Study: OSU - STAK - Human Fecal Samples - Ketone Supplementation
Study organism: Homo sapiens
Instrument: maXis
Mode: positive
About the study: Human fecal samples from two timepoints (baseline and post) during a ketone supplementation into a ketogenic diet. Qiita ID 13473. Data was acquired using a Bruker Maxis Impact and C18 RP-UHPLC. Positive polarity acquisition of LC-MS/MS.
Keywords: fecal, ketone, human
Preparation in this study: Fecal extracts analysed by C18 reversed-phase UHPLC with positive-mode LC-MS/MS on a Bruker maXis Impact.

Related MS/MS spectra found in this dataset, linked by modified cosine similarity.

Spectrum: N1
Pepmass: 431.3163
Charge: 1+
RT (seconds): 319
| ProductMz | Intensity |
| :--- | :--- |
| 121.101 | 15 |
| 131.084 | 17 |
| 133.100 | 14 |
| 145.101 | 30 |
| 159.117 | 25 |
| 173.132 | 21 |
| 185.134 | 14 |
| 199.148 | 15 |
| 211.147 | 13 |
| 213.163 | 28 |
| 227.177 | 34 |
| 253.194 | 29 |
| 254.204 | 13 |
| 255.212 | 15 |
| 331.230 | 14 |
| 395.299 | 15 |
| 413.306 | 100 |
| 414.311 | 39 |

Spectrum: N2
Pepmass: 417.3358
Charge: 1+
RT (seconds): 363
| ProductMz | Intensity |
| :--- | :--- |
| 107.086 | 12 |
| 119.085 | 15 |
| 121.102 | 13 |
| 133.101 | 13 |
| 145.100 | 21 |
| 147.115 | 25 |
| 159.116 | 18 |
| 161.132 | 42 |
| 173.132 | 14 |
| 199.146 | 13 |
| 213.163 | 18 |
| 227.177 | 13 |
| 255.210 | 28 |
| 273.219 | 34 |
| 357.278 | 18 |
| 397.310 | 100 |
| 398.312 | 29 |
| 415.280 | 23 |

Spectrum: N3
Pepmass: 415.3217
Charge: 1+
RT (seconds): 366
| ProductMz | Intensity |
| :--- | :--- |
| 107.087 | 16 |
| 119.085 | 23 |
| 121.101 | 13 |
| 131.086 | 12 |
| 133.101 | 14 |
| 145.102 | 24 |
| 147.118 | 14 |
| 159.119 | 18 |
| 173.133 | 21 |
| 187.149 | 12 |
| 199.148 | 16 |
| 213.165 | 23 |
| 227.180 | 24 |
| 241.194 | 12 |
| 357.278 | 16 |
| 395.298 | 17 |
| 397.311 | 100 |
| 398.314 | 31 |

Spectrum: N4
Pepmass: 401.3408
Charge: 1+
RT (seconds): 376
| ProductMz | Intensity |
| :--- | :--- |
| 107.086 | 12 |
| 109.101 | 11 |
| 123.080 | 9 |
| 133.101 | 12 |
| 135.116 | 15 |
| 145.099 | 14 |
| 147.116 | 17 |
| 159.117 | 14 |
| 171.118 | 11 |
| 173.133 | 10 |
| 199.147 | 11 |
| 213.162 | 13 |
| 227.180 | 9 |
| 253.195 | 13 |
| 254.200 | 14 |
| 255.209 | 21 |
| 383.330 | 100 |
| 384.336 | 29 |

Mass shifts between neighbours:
N1 vs N3: delta m/z 15.995, +O
N3 vs N4: delta m/z 13.981, +O -H2
N2 vs N3: delta m/z 2.014, +H2

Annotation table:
N3: Main product ions: 397.311 C27H41O2+, 227.180 C17H23+, 145.102 C11H13+. trihydroxycholestanoic acid, C27H46O5, [M+H-2H2O]+, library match (level 2). SMILES CC(CCCC(C)C1CCC2C3C(O)CC4CC(O)CCC4(C)C3CC(O)C12C)C(=O)O. Belongs to Lipids and lipid-like molecules / Steroids and steroid derivatives.
N1: [M+H-2H2O]+ of C27H46O6; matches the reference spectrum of CC(CCCC(CO)C(=O)O)C1CCC2C3C(O)CC4CC(O)CCC4(C)C3CC(O)C12C. The spectrum does not separate it from Varanic acid (CC(CCC(O)C(C)C(=O)O)C1CCC2C3C(O)CC4CC(O)CCC4(C)C3CC(O)C12C).
N4: Composition C27H45O2+; not identified further. Likely class: Steroids and steroid derivatives.
N2: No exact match. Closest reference: trihydroxycholestanoic acid, CC(CCCC(C)C1CCC2C3C(O)CC4CC(O)CCC4(C)C3CC(O)C12C)C(=O)O ([M+H-2H2O]+ 415.3207), shifted by +2.0157 (+H2). That gives C27H45O3+. Probably two more hydrogens (a reduced form); the site is not known. The formula is firmer than the structure.
